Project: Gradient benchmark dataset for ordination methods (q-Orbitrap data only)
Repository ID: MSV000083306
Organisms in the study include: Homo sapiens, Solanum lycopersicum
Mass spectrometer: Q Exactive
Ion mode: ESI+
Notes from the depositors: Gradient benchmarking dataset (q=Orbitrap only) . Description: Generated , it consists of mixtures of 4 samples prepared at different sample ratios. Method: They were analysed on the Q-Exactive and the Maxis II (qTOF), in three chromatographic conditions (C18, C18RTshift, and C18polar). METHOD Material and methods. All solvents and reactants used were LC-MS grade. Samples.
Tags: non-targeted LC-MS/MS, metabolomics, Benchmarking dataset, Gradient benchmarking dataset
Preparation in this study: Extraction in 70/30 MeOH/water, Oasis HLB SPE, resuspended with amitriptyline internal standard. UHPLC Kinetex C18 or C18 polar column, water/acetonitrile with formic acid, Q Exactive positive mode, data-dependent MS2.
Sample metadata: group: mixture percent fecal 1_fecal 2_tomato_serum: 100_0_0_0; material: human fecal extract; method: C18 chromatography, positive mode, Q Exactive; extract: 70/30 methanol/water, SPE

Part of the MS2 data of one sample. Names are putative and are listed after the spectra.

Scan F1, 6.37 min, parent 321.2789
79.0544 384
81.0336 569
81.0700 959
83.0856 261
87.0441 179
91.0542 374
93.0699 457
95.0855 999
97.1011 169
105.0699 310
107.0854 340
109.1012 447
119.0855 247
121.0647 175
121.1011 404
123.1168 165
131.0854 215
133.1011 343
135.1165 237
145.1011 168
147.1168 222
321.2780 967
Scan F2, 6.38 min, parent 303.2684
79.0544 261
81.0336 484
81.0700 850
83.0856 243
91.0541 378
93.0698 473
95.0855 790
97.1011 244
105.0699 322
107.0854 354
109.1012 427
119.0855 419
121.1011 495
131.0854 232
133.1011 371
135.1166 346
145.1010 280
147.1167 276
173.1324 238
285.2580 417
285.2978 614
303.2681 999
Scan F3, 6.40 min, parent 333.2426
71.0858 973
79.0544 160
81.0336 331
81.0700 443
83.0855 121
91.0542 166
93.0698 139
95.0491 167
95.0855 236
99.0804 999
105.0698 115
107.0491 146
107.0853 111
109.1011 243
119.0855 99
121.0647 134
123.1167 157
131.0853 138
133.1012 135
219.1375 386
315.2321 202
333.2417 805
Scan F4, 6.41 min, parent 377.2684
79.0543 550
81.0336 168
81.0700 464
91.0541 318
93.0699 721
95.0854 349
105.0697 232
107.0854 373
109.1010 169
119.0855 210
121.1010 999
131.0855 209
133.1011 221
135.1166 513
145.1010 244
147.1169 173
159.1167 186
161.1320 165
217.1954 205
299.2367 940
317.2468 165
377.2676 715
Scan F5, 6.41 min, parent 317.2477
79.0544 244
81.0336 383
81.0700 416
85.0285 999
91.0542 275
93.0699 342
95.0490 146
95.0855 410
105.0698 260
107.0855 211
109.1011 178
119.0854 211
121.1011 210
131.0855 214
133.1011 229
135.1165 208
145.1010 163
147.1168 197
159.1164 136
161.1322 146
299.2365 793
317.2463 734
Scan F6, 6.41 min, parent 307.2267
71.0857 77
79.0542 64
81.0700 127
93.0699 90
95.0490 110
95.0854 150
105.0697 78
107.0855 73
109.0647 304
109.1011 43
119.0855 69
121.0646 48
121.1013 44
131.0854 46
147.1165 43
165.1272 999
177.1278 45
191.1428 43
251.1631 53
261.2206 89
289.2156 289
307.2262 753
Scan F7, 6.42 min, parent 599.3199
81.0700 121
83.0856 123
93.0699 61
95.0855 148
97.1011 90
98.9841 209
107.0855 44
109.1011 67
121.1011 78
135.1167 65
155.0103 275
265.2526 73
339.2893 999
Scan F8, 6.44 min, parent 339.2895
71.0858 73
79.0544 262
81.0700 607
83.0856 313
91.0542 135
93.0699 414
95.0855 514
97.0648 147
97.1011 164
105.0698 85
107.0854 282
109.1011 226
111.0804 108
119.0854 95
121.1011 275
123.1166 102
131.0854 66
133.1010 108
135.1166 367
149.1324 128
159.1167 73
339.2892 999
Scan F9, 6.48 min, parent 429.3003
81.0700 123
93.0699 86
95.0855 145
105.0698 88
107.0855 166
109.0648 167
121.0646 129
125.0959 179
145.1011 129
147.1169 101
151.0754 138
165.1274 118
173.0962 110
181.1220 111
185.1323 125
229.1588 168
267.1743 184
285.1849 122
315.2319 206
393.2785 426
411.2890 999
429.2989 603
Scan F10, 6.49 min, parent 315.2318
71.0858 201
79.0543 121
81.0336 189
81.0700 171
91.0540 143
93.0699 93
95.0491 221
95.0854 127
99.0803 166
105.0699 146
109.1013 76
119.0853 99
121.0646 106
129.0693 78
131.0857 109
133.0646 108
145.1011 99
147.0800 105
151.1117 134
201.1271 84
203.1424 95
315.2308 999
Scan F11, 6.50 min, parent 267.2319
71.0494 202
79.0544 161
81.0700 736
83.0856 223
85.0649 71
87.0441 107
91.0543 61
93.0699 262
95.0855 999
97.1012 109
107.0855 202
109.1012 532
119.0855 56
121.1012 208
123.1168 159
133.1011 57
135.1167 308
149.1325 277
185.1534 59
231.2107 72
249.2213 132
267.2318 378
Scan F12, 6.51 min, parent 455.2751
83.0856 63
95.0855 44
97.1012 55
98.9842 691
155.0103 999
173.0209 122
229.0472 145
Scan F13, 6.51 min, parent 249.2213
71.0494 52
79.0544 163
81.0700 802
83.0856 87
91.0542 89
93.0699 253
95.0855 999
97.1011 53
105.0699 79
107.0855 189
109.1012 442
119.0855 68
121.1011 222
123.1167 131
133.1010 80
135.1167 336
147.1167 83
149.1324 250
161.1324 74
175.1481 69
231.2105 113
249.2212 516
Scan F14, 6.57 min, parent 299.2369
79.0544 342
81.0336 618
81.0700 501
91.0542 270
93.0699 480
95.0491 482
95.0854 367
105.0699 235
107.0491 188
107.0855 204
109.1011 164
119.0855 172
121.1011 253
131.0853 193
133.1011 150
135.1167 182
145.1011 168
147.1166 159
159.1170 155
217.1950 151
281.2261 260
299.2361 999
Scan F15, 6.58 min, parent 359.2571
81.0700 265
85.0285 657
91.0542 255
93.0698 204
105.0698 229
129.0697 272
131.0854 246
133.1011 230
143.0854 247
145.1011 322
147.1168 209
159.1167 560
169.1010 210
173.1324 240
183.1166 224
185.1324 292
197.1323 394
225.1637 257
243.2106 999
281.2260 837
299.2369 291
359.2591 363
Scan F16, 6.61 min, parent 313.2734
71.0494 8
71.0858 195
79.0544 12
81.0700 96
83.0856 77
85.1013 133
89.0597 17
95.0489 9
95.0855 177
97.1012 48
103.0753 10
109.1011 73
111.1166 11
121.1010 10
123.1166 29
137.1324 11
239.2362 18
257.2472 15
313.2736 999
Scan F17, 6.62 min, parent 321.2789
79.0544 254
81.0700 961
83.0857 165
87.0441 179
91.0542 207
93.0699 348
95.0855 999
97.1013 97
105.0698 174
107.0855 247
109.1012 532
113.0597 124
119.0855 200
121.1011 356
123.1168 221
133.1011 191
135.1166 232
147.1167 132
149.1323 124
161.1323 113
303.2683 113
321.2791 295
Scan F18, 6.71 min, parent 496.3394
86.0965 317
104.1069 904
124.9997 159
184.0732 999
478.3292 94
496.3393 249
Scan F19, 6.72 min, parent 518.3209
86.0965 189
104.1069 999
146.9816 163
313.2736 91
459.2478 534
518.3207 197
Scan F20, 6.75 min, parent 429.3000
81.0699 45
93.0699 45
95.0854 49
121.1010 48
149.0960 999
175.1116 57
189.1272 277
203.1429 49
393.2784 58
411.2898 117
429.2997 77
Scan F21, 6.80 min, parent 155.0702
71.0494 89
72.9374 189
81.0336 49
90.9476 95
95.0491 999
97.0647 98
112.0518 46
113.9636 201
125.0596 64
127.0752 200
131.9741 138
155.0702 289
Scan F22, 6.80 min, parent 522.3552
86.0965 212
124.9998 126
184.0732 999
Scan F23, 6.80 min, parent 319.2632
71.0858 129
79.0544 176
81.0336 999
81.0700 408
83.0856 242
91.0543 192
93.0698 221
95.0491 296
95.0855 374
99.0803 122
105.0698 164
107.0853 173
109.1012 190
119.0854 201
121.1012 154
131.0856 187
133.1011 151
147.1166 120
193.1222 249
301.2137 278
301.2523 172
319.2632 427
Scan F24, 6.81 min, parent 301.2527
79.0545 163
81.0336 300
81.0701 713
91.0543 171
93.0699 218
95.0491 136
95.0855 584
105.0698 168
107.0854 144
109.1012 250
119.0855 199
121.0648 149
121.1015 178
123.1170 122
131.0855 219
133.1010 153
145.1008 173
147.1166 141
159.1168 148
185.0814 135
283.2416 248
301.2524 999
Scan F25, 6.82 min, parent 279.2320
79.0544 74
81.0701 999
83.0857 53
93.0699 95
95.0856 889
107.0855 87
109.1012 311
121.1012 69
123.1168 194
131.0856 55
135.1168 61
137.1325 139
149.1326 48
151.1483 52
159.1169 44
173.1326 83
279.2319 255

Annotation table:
F1 (321.2789): The ion is C21H37O2+.
Annotated peaks: m/z 321.2780 C21H37O2+ (precursor) | m/z 147.1168 C11H15+ | m/z 145.1011 C11H13+ | m/z 131.0854 C10H11+ | m/z 121.0647 C8H9O+ | m/z 119.0855 C9H11+ | m/z 109.1012 C8H13+ | m/z 107.0854 C8H11+ | m/z 105.0699 C8H9+ | m/z 97.1011 C7H13+ | m/z 95.0855 C7H11+ | m/z 93.0699 C7H9+ | m/z 91.0542 C7H7+ | m/z 87.0441 C4H7O2+ | m/z 83.0856 C6H11+ | m/z 81.0700 C6H9+ | m/z 81.0336 C5H5O+ | m/z 79.0544 C6H7+
F2 (303.2684): The ion is C21H35O+.
Possible structures for C21H34O [M+H]+ (probability): 2-[(8Z,11Z)-heptadeca-8,11-dienyl]furan, CCCCCC=CCC=CCCCCCCCc1ccco1: 0.11 | something else: 0.89
Annotated peaks: m/z 303.2681 C21H35O+ (precursor) | m/z 285.2580 C21H33+ | m/z 173.1324 C13H17+ | m/z 147.1167 C11H15+ | m/z 145.1010 C11H13+ | m/z 131.0854 C10H11+ | m/z 119.0855 C9H11+ | m/z 109.1012 C8H13+ | m/z 107.0854 C8H11+ | m/z 105.0699 C8H9+ | m/z 97.1011 C7H13+ | m/z 95.0855 C7H11+ | m/z 93.0698 C7H9+ | m/z 91.0541 C7H7+ | m/z 83.0856 C6H11+ | m/z 81.0700 C6H9+ | m/z 81.0336 C5H5O+ | m/z 79.0544 C6H7+
F3 (333.2426): The ion is C21H33O3+. Confidence 0.98.
Annotated peaks: m/z 333.2417 C21H33O3+ (precursor) | m/z 315.2321 C21H31O2+ | m/z 219.1375 C14H19O2+ | m/z 131.0853 C10H11+ | m/z 121.0647 C8H9O+ | m/z 119.0855 C9H11+ | m/z 109.1011 C8H13+ | m/z 107.0853 C8H11+ | m/z 107.0491 C7H7O+ | m/z 105.0698 C8H9+ | m/z 99.0804 C6H11O+ | m/z 95.0855 C7H11+ | m/z 95.0491 C6H7O+ | m/z 93.0698 C7H9+ | m/z 91.0542 C7H7+ | m/z 83.0855 C6H11+ | m/z 81.0700 C6H9+ | m/z 81.0336 C5H5O+ | m/z 79.0544 C6H7+ | m/z 71.0858 C5H11+
F4 (377.2684): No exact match. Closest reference: [12-hydroxy-6-(hydroxymethyl)-10-methyl-2-(4-methylpent-3-enyl)dodeca-2,6,10-trienyl] acetate, CC(=O)OCC(=CCCC(=CCCC(C)=CCO)CO)CCC=C(C)C ([M+H-H2O]+ 347.2581), shifted by +30.0106 (+CH2O). (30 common, 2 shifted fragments) Ion formula C23H37O4+. The link is tentative.
Annotated peaks: m/z 377.2676 C23H37O4+ (precursor) | m/z 317.2468 C21H33O2+ | m/z 299.2367 C21H31O+ | m/z 161.1320 C12H17+ | m/z 159.1167 C12H15+ | m/z 147.1169 C11H15+ | m/z 145.1010 C11H13+ | m/z 131.0855 C10H11+ | m/z 119.0855 C9H11+ | m/z 109.1010 C8H13+ | m/z 107.0854 C8H11+ | m/z 105.0697 C8H9+ | m/z 95.0854 C7H11+ | m/z 93.0699 C7H9+ | m/z 91.0541 C7H7+ | m/z 81.0700 C6H9+ | m/z 79.0543 C6H7+
F5 (317.2477): The ion is C21H33O2+. May be an in-source fragment. Confidence 1.00.
Annotated peaks: m/z 317.2463 C21H33O2+ (precursor) | m/z 299.2365 C21H31O+ | m/z 161.1322 C12H17+ | m/z 159.1164 C12H15+ | m/z 147.1168 C11H15+ | m/z 145.1010 C11H13+ | m/z 131.0855 C10H11+ | m/z 119.0854 C9H11+ | m/z 109.1011 C8H13+ | m/z 107.0855 C8H11+ | m/z 105.0698 C8H9+ | m/z 95.0855 C7H11+ | m/z 95.0490 C6H7O+ | m/z 93.0699 C7H9+ | m/z 91.0542 C7H7+ | m/z 85.0285 C4H5O2+ | m/z 81.0700 C6H9+ | m/z 81.0336 C5H5O+ | m/z 79.0544 C6H7+
F6 (307.2267): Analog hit: FA 18:3;O | [M+H-H2O]+ | delta +30.0106 | +CH2O. (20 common, 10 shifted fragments) That gives C19H31O3+. Treat the relationship as a lead only.
Annotated peaks: m/z 307.2262 C19H31O3+ (precursor) | m/z 289.2156 C19H29O2+ | m/z 261.2206 C18H29O+ | m/z 191.1428 C13H19O+ | m/z 177.1278 C12H17O+ | m/z 165.1272 C11H17O+ | m/z 147.1165 C11H15+ | m/z 131.0854 C10H11+ | m/z 121.0646 C8H9O+ | m/z 119.0855 C9H11+ | m/z 109.1011 C8H13+ | m/z 109.0647 C7H9O+ | m/z 107.0855 C8H11+ | m/z 105.0697 C8H9+ | m/z 95.0854 C7H11+ | m/z 93.0699 C7H9+ | m/z 81.0700 C6H9+ | m/z 79.0542 C6H7+
F7 (599.3199): Lipid LPI 18:1 (C27H51O12P, [M+H]+); chains and positions are not fixed. Confidence 0.94.
Annotated peaks: m/z 339.2893 C21H39O3+ | m/z 265.2526 C18H33O+ | m/z 155.0103 C3H8O5P+ | m/z 109.1011 C8H13+ | m/z 107.0855 C8H11+ | m/z 98.9841 H4O4P+ | m/z 97.1011 C7H13+ | m/z 95.0855 C7H11+ | m/z 93.0699 C7H9+ | m/z 83.0856 C6H11+ | m/z 81.0700 C6H9+
F8 (339.2895): The ion is C21H39O3+. Confidence 1.00.
Annotated peaks: m/z 339.2892 C21H39O3+ (precursor) | m/z 159.1167 C12H15+ | m/z 149.1324 C11H17+ | m/z 131.0854 C10H11+ | m/z 119.0854 C9H11+ | m/z 111.0804 C7H11O+ | m/z 109.1011 C8H13+ | m/z 107.0854 C8H11+ | m/z 105.0698 C8H9+ | m/z 97.1011 C7H13+ | m/z 97.0648 C6H9O+ | m/z 95.0855 C7H11+ | m/z 93.0699 C7H9+ | m/z 91.0542 C7H7+ | m/z 83.0856 C6H11+ | m/z 81.0700 C6H9+ | m/z 79.0544 C6H7+ | m/z 71.0858 C5H11+
F9 (429.3003): Likely formula C27H40O4 ([M+H]+, ion C27H41O4+). Class: Steroids and steroid derivatives.
Possible structures for C27H40O4 [M+H]+ (probability): CC1CCC2(OC1)OC1CC3C4CCC5=CC(O)CCC5(C)C4C(=O)CC3(C)C1C2C: 0.07 | CC1CCC2(OC1)OC1CC3C4CCC5CC(=O)C=CC5(C)C4CCC3(C)C1(O)C2C (in silico): 0.05 | CC1CCC2(OC1)OC1CC3C4CC(=O)C5(O)CC=CCC5(C)C4CCC3(C)C1C2C: 0.03 | something else: 0.85
Annotated peaks: m/z 429.2989 C27H41O4+ (precursor) | m/z 411.2890 C27H39O3+ | m/z 393.2785 C27H37O2+ | m/z 315.2319 C21H31O2+ | m/z 285.1849 C19H25O2+ | m/z 267.1743 C19H23O+ | m/z 229.1588 C16H21O+ | m/z 185.1323 C14H17+ | m/z 181.1220 C11H17O2+ | m/z 173.0962 C12H13O+ | m/z 165.1274 C11H17O+ | m/z 151.0754 C9H11O2+ | m/z 147.1169 C11H15+ | m/z 145.1011 C11H13+ | m/z 125.0959 C8H13O+ | m/z 121.0646 C8H9O+ | m/z 109.0648 C7H9O+ | m/z 107.0855 C8H11+ | m/z 105.0698 C8H9+ | m/z 95.0855 C7H11+ | m/z 93.0699 C7H9+ | m/z 81.0700 C6H9+
F10 (315.2318): The ion is C21H31O2+. Co-elutes with F9, which gives this ion as a fragment: possibly formed in the source.
Annotated peaks: m/z 315.2308 C21H31O2+ (precursor) | m/z 203.1424 C14H19O+ | m/z 201.1271 C14H17O+ | m/z 151.1117 C10H15O+ | m/z 147.0800 C10H11O+ | m/z 145.1011 C11H13+ | m/z 133.0646 C9H9O+ | m/z 131.0857 C10H11+ | m/z 129.0693 C10H9+ | m/z 121.0646 C8H9O+ | m/z 119.0853 C9H11+ | m/z 109.1013 C8H13+ | m/z 105.0699 C8H9+ | m/z 99.0803 C6H11O+ | m/z 95.0854 C7H11+ | m/z 95.0491 C6H7O+ | m/z 93.0699 C7H9+ | m/z 91.0540 C7H7+ | m/z 81.0700 C6H9+ | m/z 81.0336 C5H5O+ | m/z 79.0543 C6H7+ | m/z 71.0858 C5H11+
F11 (267.2319): The ion is C17H31O2+.
Annotated peaks: m/z 267.2318 C17H31O2+ (precursor) | m/z 249.2213 C17H29O+ | m/z 231.2107 C17H27+ | m/z 185.1534 C11H21O2+ | m/z 149.1325 C11H17+ | m/z 119.0855 C9H11+ | m/z 109.1012 C8H13+ | m/z 107.0855 C8H11+ | m/z 97.1012 C7H13+ | m/z 95.0855 C7H11+ | m/z 93.0699 C7H9+ | m/z 91.0543 C7H7+ | m/z 87.0441 C4H7O2+ | m/z 85.0649 C5H9O+ | m/z 83.0856 C6H11+ | m/z 81.0700 C6H9+ | m/z 79.0544 C6H7+ | m/z 71.0494 C4H7O+
F12 (455.2751): The ion is C21H44O8P+. Class: Glycerophospholipids. Confidence 0.98.
Annotated peaks: m/z 229.0472 C6H14O7P+ | m/z 173.0209 C3H10O6P+ | m/z 155.0103 C3H8O5P+ | m/z 98.9842 H4O4P+ | m/z 97.1012 C7H13+ | m/z 95.0855 C7H11+ | m/z 83.0856 C6H11+
F13 (249.2213): The ion is C17H29O+.
Annotated peaks: m/z 249.2212 C17H29O+ (precursor) | m/z 231.2105 C17H27+ | m/z 175.1481 C13H19+ | m/z 161.1324 C12H17+ | m/z 149.1324 C11H17+ | m/z 147.1167 C11H15+ | m/z 119.0855 C9H11+ | m/z 109.1012 C8H13+ | m/z 107.0855 C8H11+ | m/z 105.0699 C8H9+ | m/z 97.1011 C7H13+ | m/z 95.0855 C7H11+ | m/z 93.0699 C7H9+ | m/z 91.0542 C7H7+ | m/z 83.0856 C6H11+ | m/z 81.0700 C6H9+ | m/z 79.0544 C6H7+ | m/z 71.0494 C4H7O+
F14 (299.2369): The ion is C21H31O+. Confidence 0.99.
Annotated peaks: m/z 299.2361 C21H31O+ (precursor) | m/z 281.2261 C21H29+ | m/z 217.1950 C16H25+ | m/z 159.1170 C12H15+ | m/z 147.1166 C11H15+ | m/z 145.1011 C11H13+ | m/z 131.0853 C10H11+ | m/z 119.0855 C9H11+ | m/z 109.1011 C8H13+ | m/z 107.0855 C8H11+ | m/z 107.0491 C7H7O+ | m/z 105.0699 C8H9+ | m/z 95.0854 C7H11+ | m/z 95.0491 C6H7O+ | m/z 93.0699 C7H9+ | m/z 91.0542 C7H7+ | m/z 81.0700 C6H9+ | m/z 81.0336 C5H5O+ | m/z 79.0544 C6H7+
F15 (359.2571): The ion is C23H35O3+. Confidence 1.00.
Annotated peaks: m/z 359.2591 C23H35O3+ (precursor) | m/z 299.2369 C21H31O+ | m/z 281.2260 C21H29+ | m/z 243.2106 C18H27+ | m/z 225.1637 C17H21+ | m/z 197.1323 C15H17+ | m/z 185.1324 C14H17+ | m/z 183.1166 C14H15+ | m/z 173.1324 C13H17+ | m/z 169.1010 C13H13+ | m/z 159.1167 C12H15+ | m/z 147.1168 C11H15+ | m/z 145.1011 C11H13+ | m/z 143.0854 C11H11+ | m/z 131.0854 C10H11+ | m/z 129.0697 C10H9+ | m/z 105.0698 C8H9+ | m/z 93.0698 C7H9+ | m/z 91.0542 C7H7+ | m/z 85.0285 C4H5O2+ | m/z 81.0700 C6H9+
F16 (313.2734): The ion is C19H37O3+. Class: Glycerolipids. Confidence 1.00.
Annotated peaks: m/z 313.2736 C19H37O3+ (precursor) | m/z 257.2472 C16H33O2+ | m/z 239.2362 C16H31O+ | m/z 137.1324 C10H17+ | m/z 111.1166 C8H15+ | m/z 109.1011 C8H13+ | m/z 103.0753 C5H11O2+ | m/z 97.1012 C7H13+ | m/z 95.0855 C7H11+ | m/z 95.0489 C6H7O+ | m/z 85.1013 C6H13+ | m/z 83.0856 C6H11+ | m/z 81.0700 C6H9+ | m/z 79.0544 C6H7+ | m/z 71.0858 C5H11+ | m/z 71.0494 C4H7O+
F17 (321.2789): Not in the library, but it fragments like FA 20:2 offset by +12.0000 = +C. 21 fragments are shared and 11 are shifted. That gives C21H36O2 ([M+H]+). Treat the relationship as a lead only.
Annotated peaks: m/z 321.2791 C21H37O2+ (precursor) | m/z 303.2683 C21H35O+ | m/z 161.1323 C12H17+ | m/z 149.1323 C11H17+ | m/z 147.1167 C11H15+ | m/z 119.0855 C9H11+ | m/z 109.1012 C8H13+ | m/z 107.0855 C8H11+ | m/z 105.0698 C8H9+ | m/z 97.1013 C7H13+ | m/z 95.0855 C7H11+ | m/z 93.0699 C7H9+ | m/z 91.0542 C7H7+ | m/z 83.0857 C6H11+ | m/z 81.0700 C6H9+ | m/z 79.0544 C6H7+
F18 (496.3394): Fragments are those of a lysophosphatidylcholine. Mass fits LPC 16:0, C24H50NO7P, as [M+H]+. Branching and the place of the chain on the backbone are not determined.
Annotated peaks: m/z 496.3393 C24H51NO7P+ (precursor) | m/z 478.3292 C24H49NO6P+ | m/z 184.0732 C5H15NO4P+ | m/z 124.9997 C2H6O4P+ | m/z 104.1069 C5H14NO+ | m/z 86.0965 C5H12N+
F19 (518.3209): Lipid LPC 16:0 (C24H50NO7P, [M+Na]+), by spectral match. Compound class: lysophosphatidylcholine.
Annotated peaks: m/z 518.3207 C24H50NNaO7P+ (precursor) | m/z 459.2478 C21H41NaO7P+ | m/z 313.2736 C19H37O3+ | m/z 146.9816 C2H5NaO4P+ | m/z 104.1069 C5H14NO+ | m/z 86.0965 C5H12N+
F20 (429.3000): The ion is C27H41O4+. Confidence 1.00.
Annotated peaks: m/z 429.2997 C27H41O4+ (precursor) | m/z 411.2898 C27H39O3+ | m/z 393.2784 C27H37O2+ | m/z 203.1429 C14H19O+ | m/z 189.1272 C13H17O+ | m/z 175.1116 C12H15O+ | m/z 149.0960 C10H13O+ | m/z 95.0854 C7H11+ | m/z 93.0699 C7H9+ | m/z 81.0699 C6H9+
F21 (155.0702): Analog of 3,4-Dimethoxy-5-hydroxybenzaldehyde (COc1cc(C=O)cc(O)c1OC); mass difference -27.9949, -CO. 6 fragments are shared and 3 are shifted. Ion C8H11O3+, neutral C8H10O3. The formula is firmer than the structure.
Annotated peaks: m/z 155.0702 C8H11O3+ (precursor) | m/z 127.0752 C7H11O2+ | m/z 95.0491 C6H7O+
F22 (522.3552): Lipid: LPC 18:1 (C26H52NO7P, [M+H]+).
Annotated peaks: m/z 184.0732 C5H15NO4P+ | m/z 124.9998 C2H6O4P+ | m/z 86.0965 C5H12N+
F23 (319.2632): The ion is C21H35O2+.
Annotated peaks: m/z 319.2632 C21H35O2+ (precursor) | m/z 301.2523 C21H33O+ | m/z 193.1222 C12H17O2+ | m/z 147.1166 C11H15+ | m/z 131.0856 C10H11+ | m/z 119.0854 C9H11+ | m/z 109.1012 C8H13+ | m/z 107.0853 C8H11+ | m/z 105.0698 C8H9+ | m/z 99.0803 C6H11O+ | m/z 95.0855 C7H11+ | m/z 95.0491 C6H7O+ | m/z 93.0698 C7H9+ | m/z 91.0543 C7H7+ | m/z 83.0856 C6H11+ | m/z 81.0700 C6H9+ | m/z 81.0336 C5H5O+ | m/z 79.0544 C6H7+ | m/z 71.0858 C5H11+
F24 (301.2527): The ion is C21H33O+. Confidence 0.99.
Annotated peaks: m/z 301.2524 C21H33O+ (precursor) | m/z 283.2416 C21H31+ | m/z 159.1168 C12H15+ | m/z 147.1166 C11H15+ | m/z 145.1008 C11H13+ | m/z 131.0855 C10H11+ | m/z 121.0648 C8H9O+ | m/z 119.0855 C9H11+ | m/z 109.1012 C8H13+ | m/z 107.0854 C8H11+ | m/z 105.0698 C8H9+ | m/z 95.0855 C7H11+ | m/z 95.0491 C6H7O+ | m/z 93.0699 C7H9+ | m/z 91.0543 C7H7+ | m/z 81.0701 C6H9+ | m/z 81.0336 C5H5O+ | m/z 79.0545 C6H7+
F25 (279.2320): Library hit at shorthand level: FA 18:3 | C18H30O2 | [M+H]+. Class: fatty acid.
Annotated peaks: m/z 279.2319 C18H31O2+ (precursor) | m/z 151.1483 C11H19+ | m/z 149.1326 C11H17+ | m/z 137.1325 C10H17+ | m/z 131.0856 C10H11+ | m/z 109.1012 C8H13+ | m/z 107.0855 C8H11+ | m/z 95.0856 C7H11+ | m/z 93.0699 C7H9+ | m/z 83.0857 C6H11+ | m/z 81.0701 C6H9+ | m/z 79.0544 C6H7+
